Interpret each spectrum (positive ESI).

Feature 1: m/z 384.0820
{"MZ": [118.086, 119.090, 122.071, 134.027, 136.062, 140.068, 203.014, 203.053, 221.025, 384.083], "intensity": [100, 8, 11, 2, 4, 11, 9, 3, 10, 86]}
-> No confident match or formula. Observed at 0.3 min.

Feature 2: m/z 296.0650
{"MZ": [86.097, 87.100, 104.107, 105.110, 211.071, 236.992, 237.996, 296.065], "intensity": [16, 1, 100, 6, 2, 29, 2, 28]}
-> [M+K]+ of C8H20NO6P: Glycero-3-phosphocholine, C[N+](C)(C)CCOP(=O)([O-])OCC(O)CO. Estimated probability 0.95. Observed at 0.3 min.
Ranked candidates for C8H20NO6P [M+K]+: Glycero-3-phosphocholine, C[N+](C)(C)CCOP(=O)([O-])OCC(O)CO 95% | other 5%

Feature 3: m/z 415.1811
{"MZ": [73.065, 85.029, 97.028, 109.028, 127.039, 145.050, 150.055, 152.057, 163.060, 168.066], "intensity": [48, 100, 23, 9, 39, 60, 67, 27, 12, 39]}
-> C16H31O12+; most likely C16H30O12 as [M+H]+. No structure assigned. Estimated probability 0.99. Observed at 0.5 min.
Ranked candidates for C16H30O12 [M+H]+: OCCCCOC1OC(COC2OC(CO)C(O)C(O)C2O)C(O)C(O)C1O 10% | OCC1OC(OCCCCOC2OC(CO)C(O)C(O)C2O)C(O)C(O)C1O 6% | other 84%

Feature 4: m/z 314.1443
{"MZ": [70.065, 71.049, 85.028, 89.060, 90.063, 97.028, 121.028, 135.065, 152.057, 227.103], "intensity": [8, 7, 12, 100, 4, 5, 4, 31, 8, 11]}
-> C11H24NO9+; most likely C11H20O9 as [M+NH4]+. No structure assigned. Estimated probability 0.95. Observed at 0.5 min.

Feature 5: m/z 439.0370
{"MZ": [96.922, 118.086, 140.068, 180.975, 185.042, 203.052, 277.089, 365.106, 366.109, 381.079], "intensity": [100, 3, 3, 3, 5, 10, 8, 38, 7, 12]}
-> No confident match or formula. Observed at 0.3 min.

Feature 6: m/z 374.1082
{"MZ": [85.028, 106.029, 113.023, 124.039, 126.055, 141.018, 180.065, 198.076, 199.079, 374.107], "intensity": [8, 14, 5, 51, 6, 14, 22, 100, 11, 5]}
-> C15H20NO10+; most likely C15H19NO10 as [M+H]+. No structure assigned. Estimated probability 0.95. Observed at 0.5 min.
Ranked candidates for C15H19NO10 [M+H]+: O=C(OCC(O)COC1OC(C(=O)O)C(O)C(O)C1O)c1cccnc1 (in silico) 15% | O=C(OCC(CO)OC1OC(C(=O)O)C(O)C(O)C1O)c1cccnc1 (in silico) 6% | other 79%

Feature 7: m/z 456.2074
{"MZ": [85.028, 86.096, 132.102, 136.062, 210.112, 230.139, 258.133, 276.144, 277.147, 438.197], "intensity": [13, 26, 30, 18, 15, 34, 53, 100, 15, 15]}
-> C18H34NO12+; most likely C18H33NO12 as [M+H]+. No structure assigned. Estimated probability 0.97. Observed at 0.4 min.
Ranked candidates for C18H33NO12 [M+H]+: CC(C)CC(NCC1(O)OCC(O)C(OC2OC(CO)C(O)C(O)C2O)C1O)C(=O)O 23% | CC(C)CC(NCC1(O)OC(CO)C(OC2OC(CO)C(O)C(O)C2O)C1O)C(=O)O 13% | other 64%

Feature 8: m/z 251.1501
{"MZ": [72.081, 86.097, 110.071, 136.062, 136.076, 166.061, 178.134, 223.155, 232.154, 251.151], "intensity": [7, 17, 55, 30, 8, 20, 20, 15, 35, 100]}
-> Composition C12H19N4O2+; not identified further. Estimated probability 0.91. Observed at 0.5 min.

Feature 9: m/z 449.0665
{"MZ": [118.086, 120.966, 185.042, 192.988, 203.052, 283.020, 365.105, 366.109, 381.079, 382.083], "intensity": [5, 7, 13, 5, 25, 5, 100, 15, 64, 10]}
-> Unknown. Observed at 0.3 min.

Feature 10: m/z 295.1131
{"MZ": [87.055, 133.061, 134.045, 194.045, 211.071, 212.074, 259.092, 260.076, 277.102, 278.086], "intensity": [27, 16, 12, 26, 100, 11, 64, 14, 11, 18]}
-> C10H19N2O8+; most likely C10H18N2O8 as [M+H]+. No structure assigned. Likely class: Carboxylic acids and derivatives. Estimated probability 0.96. Observed at 0.3 min.
Ranked candidates for C10H18N2O8 [M+H]+: Fructose-asparagine, NC(=O)CC(NCC(=O)C(O)C(O)C(O)CO)C(=O)O 31% | NC(=O)CC(NCC1(O)OCC(O)C(O)C1O)C(=O)O 4% | NC(=O)CC(NC(C=O)C(O)C(O)C(O)CO)C(=O)O (in silico) 4% | other 61%

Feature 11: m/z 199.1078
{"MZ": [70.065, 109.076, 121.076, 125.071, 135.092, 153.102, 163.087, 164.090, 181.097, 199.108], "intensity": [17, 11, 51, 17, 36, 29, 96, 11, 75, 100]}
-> Composition C9H15N2O3+; not identified further. Estimated probability 1.00. Observed at 0.5 min.

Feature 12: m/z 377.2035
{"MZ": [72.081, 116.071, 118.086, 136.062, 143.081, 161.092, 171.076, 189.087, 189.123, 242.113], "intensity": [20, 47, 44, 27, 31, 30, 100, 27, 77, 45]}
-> C15H29N4O7+; most likely C15H28N4O7 as [M+H]+. No structure assigned. Estimated probability 0.95. Observed at 0.5 min.
Ranked candidates for C15H28N4O7 [M+H]+: CC(NC(=O)C(NC(=O)C(N)CO)C(C)O)C(=O)NC(C(=O)O)C(C)C (in silico) 20% | other 80%

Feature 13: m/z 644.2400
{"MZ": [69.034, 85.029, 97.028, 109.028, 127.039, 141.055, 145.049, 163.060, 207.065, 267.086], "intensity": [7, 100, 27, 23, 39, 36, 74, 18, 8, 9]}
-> C25H42NO18+; most likely C25H38O18 as [M+NH4]+. No structure assigned. Estimated probability 0.99. Observed at 0.4 min.
Ranked candidates for C25H38O18 [M+NH4]+: COc1cc(O)ccc1OC1OC(COC2OC(COC3OC(CO)C(O)C(O)C3O)C(O)C(O)C2O)C(O)C(O)C1O 7% | COc1cc(OC2OC(COC3OC(COC4OC(CO)C(O)C(O)C4O)C(O)C(O)C3O)C(O)C(O)C2O)ccc1O 7% | COc1ccc(OC2OC(COC3OC(COC4OC(CO)C(O)C(O)C4O)C(O)C(O)C3O)C(O)C(O)C2O)cc1O 6% | other 80%

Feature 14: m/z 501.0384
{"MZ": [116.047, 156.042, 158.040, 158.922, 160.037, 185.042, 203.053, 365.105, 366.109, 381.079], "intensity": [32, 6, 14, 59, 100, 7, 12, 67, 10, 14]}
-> Unknown. Observed at 0.3 min.

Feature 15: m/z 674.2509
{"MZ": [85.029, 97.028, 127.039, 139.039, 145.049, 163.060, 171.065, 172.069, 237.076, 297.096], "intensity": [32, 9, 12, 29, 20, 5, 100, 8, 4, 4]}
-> C26H44NO19+; most likely C26H40O19 as [M+NH4]+. No structure assigned. Estimated probability 1.00. Observed at 0.5 min.

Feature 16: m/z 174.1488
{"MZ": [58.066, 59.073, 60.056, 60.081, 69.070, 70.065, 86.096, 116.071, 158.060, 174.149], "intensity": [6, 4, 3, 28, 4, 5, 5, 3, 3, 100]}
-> Composition C9H20NO2+; not identified further. Estimated probability 0.99. Observed at 0.4 min.

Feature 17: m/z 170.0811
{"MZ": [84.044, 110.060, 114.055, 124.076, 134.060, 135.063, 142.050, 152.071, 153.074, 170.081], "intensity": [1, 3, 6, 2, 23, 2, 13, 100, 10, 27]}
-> Composition C8H12NO3+; not identified further. Estimated probability 1.00. Observed at 0.4 min.

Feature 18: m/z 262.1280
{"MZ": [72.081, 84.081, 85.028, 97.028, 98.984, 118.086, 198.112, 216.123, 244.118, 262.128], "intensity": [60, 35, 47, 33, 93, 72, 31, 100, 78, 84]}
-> Composition C11H20NO6+; not identified further. Estimated probability 1.00. Observed at 0.4 min.
Ranked candidates for C11H21NO7 [M+H-H2O]+: N-(1-Deoxy-1-fructosyl)valine, CC(C)C(NCC1(O)OC(CO)C(O)C1O)C(=O)O 15% | CC(C)C(NCC(=O)C(O)C(O)C(O)CO)C(=O)O 10% | N-(1-deoxy-fructopyranos-1-yl)-valine betaine, CC(C)C(NCC1(O)OCC(O)C(O)C1O)C(=O)O 4% | other 71%

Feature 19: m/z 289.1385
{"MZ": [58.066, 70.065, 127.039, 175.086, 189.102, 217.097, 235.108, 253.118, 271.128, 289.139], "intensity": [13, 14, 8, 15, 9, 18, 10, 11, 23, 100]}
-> C12H21N2O6+; most likely C12H20N2O6 as [M+H]+. No structure assigned. Estimated probability 0.94. Observed at 0.4 min.
Ranked candidates for C12H20N2O6 [M+H]+: 1-[5-(3,4-dihydroxybutyl)pyrazin-2-yl]butane-1,2,3,4-tetrol, OCC(O)CCc1cnc(C(O)C(O)C(O)CO)cn1 6% | 4-[6-(2,3,4-trihydroxybutyl)pyrazin-2-yl]butane-1,2,3-triol, OCC(O)C(O)Cc1cncc(CC(O)C(O)CO)n1 5% | 4-[5-(2,3,4-trihydroxybutyl)pyrazin-2-yl]butane-1,2,3-triol, OCC(O)C(O)Cc1cnc(CC(O)C(O)CO)cn1 (in silico) 3% | other 86%

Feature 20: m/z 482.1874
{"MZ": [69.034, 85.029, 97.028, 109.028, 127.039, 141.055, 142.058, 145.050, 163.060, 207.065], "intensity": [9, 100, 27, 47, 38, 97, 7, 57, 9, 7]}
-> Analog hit: Orcinol gentiobioside | Cc1cc(O)cc(OC2OC(COC3OC(CO)C(O)C(O)C3O)C(O)C(O)C2O)c1 | [M+NH4]+ | delta +15.9949 | +O. Formula C19H28O13, [M+NH4]+. Reads as an extra oxygen (hydroxylated or oxidized form). The link is tentative. Observed at 0.5 min.

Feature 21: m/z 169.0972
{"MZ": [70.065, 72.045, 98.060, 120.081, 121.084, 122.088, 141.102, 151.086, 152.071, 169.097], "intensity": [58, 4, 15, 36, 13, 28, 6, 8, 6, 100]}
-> C8H13N2O2+; most likely C8H12N2O2 as [M+H]+. No structure assigned. Likely class: Carboxylic acids and derivatives. Estimated probability 0.97. Observed at 0.6 min.
Ranked candidates for C8H12N2O2 [M+H]+: Cyclo(-Ala-Pro), CC1N=C(O)C2CCCN2C1=O 48% | other 52%

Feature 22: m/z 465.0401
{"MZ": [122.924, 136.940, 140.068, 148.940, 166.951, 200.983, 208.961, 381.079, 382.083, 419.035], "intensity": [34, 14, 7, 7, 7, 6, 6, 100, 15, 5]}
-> No annotation. Observed at 0.3 min.

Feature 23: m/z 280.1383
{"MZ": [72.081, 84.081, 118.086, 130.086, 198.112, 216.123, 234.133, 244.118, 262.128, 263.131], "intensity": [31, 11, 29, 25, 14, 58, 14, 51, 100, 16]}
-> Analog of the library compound (CC(C)(C)C(N)C(=O)OCC(=O)C(O)C(O)C(O)CO); mass difference -14.0157, -CH2. Likely C11H21NO7, observed as [M+H]+. The link is tentative. Observed at 0.3 min.

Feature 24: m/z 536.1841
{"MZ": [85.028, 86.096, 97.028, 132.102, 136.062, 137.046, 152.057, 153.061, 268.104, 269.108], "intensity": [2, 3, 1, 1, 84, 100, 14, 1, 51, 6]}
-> Unknown. Observed at 0.4 min.

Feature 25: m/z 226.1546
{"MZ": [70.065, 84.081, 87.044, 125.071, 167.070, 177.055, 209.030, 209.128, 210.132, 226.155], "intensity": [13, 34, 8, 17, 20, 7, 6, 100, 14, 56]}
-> C11H20N3O2+; most likely C11H19N3O2 as [M+H]+. No structure assigned. Likely class: Carboxylic acids and derivatives. Estimated probability 0.91. Observed at 0.4 min.
Ranked candidates for C11H19N3O2 [M+H]+: NCCCCC1NC(=O)C2CCCN2C1=O 40% | other 60%

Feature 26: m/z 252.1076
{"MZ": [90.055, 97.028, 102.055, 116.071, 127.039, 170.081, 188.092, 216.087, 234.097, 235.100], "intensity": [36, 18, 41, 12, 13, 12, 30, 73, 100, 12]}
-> C9H18NO7+; most likely C9H17NO7 as [M+H]+. No structure assigned. Likely class: Carboxylic acids and derivatives. Estimated probability 0.97. Observed at 0.3 min.
Ranked candidates for C9H17NO7 [M+H]+: N-(1-Deoxy-1-fructosyl)alanine, CC(NCC1(O)OC(CO)C(O)C1O)C(=O)O 17% | N-(1-deoxy-fructopyranos-1-yl)-alanine betaine, CC(NCC1(O)OCC(O)C(O)C1O)C(=O)O 11% | CC(NCC(=O)C(O)C(O)C(O)CO)C(=O)O 6% | CC(NC(C=O)C(O)C(O)C(O)CO)C(=O)O 4% | CC(NC1(CO)OCC(O)C(O)C1O)C(=O)O 4% | other 58%

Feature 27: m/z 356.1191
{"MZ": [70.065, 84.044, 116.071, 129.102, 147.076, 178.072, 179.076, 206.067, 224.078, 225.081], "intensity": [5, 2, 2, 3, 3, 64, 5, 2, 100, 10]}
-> C13H18N5O7+; most likely C13H17N5O7 as [M+H]+. No structure assigned. Estimated probability 0.97. Observed at 0.5 min.
Ranked candidates for C13H17N5O7 [M+H]+: CC(Nc1nc(O)c2ncn(C3OC(CO)C(O)C3O)c2n1)C(=O)O 39% | CC(C(=O)O)C12N=CN(C3OC(CO)C(O)C3O)C1=NC(=N)NC2=O 4% | other 57%

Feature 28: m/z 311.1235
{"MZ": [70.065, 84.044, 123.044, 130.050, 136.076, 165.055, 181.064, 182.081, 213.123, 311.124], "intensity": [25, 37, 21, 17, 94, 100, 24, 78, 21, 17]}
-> C14H18N2O6, [M+H]+: Glutamyltyrosine or an isomer (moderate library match). NC(CCC(O)=NC(Cc1ccc(O)cc1)C(=O)O)C(=O)O The spectrum does not separate it from alpha-Glutamyl-Tyrosine (NC(CCC(=O)O)C(O)=NC(Cc1ccc(O)cc1)C(=O)O). Observed at 0.5 min.

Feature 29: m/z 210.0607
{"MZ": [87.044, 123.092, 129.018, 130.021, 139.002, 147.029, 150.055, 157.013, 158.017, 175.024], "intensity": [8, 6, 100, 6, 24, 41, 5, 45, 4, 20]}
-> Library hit: Citric acid; C6H8O7; [M+NH4]+; O=C(O)CC(O)(CC(=O)O)C(=O)O. Observed at 0.4 min.

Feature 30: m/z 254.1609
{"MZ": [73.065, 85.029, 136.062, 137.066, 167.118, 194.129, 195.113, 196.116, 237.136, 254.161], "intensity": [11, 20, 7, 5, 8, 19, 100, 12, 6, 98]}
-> C11H20N5O2+; most likely C11H19N5O2 as [M+H]+. No structure assigned. Likely class: Carboxylic acids and derivatives. Estimated probability 0.98. Observed at 0.4 min.
Ranked candidates for C11H19N5O2 [M+H]+: Verpacamide A, NC(N)=NCCCC1NC(=O)C2CCCN2C1=O 47% | other 53%

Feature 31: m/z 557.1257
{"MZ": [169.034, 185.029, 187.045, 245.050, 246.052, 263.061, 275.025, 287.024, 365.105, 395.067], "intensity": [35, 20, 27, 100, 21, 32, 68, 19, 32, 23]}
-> No confident match or formula. Observed at 0.3 min.

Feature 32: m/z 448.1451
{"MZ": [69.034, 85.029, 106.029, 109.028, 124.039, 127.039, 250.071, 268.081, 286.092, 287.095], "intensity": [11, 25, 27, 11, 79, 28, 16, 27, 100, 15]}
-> C18H26NO12+; most likely C18H25NO12 as [M+H]+. No structure assigned. Estimated probability 0.96. Observed at 0.6 min.
Ranked candidates for C18H25NO12 [M+H]+: O=C(OCC1OC(OC2(CO)OC(CO)C(O)C2O)C(O)C(O)C1O)c1cccnc1 (in silico) 16% | O=C(OCC1OC(OC2OC(CO)C(O)C(O)C2O)C(O)C(O)C1O)c1cccnc1 (in silico) 5% | other 79%

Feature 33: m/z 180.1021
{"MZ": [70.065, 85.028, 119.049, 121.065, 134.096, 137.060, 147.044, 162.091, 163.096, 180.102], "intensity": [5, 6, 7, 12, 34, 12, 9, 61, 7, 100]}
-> C10H14NO2+; most likely C10H13NO2 as [M+H]+. No structure assigned. Estimated probability 0.86. Observed at 0.5 min.
Ranked candidates for C10H13NO2 [M+H]+: N-Methylnorsalsolinol, CN1CCc2cc(O)c(O)cc2C1 13% | fusaric acid, CCCCc1ccc(C(=O)O)nc1 3% | other 84%

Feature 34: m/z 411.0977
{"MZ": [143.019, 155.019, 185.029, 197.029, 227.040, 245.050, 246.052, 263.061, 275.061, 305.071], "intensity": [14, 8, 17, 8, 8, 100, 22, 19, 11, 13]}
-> Not annotated. Observed at 0.3 min.

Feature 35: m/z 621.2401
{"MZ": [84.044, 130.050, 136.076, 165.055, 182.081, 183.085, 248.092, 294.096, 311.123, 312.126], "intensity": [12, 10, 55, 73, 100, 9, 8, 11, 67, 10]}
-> Composition C28H37N4O12+; not identified further. Likely class: Carboxylic acids and derivatives. Estimated probability 1.00. Observed at 0.6 min.

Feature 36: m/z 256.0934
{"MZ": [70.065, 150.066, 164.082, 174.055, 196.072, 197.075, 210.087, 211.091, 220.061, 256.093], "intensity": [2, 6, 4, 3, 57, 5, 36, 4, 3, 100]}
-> C10H14N3O5+; most likely C10H13N3O5 as [M+H]+. No structure assigned. Estimated probability 0.96. Observed at 0.4 min.

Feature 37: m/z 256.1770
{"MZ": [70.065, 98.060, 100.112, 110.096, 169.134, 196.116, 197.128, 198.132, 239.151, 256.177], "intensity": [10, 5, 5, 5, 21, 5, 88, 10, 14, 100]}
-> C11H22N5O2+; most likely C11H21N5O2 as [M+H]+. No structure assigned. Estimated probability 0.95. Observed at 0.5 min.
Ranked candidates for C11H21N5O2 [M+H]+: CC(C)C1NC(=O)C(CCCNC(=N)N)NC1=O (in silico) 18% | other 82%

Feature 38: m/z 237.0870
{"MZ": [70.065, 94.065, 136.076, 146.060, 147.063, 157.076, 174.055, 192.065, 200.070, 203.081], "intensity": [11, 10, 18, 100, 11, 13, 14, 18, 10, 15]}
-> C11H13N2O4+; most likely C11H12N2O4 as [M+H]+. No structure assigned. Estimated probability 0.81. Observed at 0.5 min.
Ranked candidates for C11H12N2O4 [M+H]+: Formylkynurenine, NC(CC(=O)c1ccccc1NC=O)C(=O)O 25% | other 75%

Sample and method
Species: Mus musculus
Mass spectrometer: Q Exactive
Study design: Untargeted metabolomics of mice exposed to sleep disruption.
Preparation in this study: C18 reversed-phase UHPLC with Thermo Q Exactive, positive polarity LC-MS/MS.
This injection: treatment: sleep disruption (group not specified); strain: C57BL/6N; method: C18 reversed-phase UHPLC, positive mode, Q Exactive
Study: ONR MouseStudy
Accession: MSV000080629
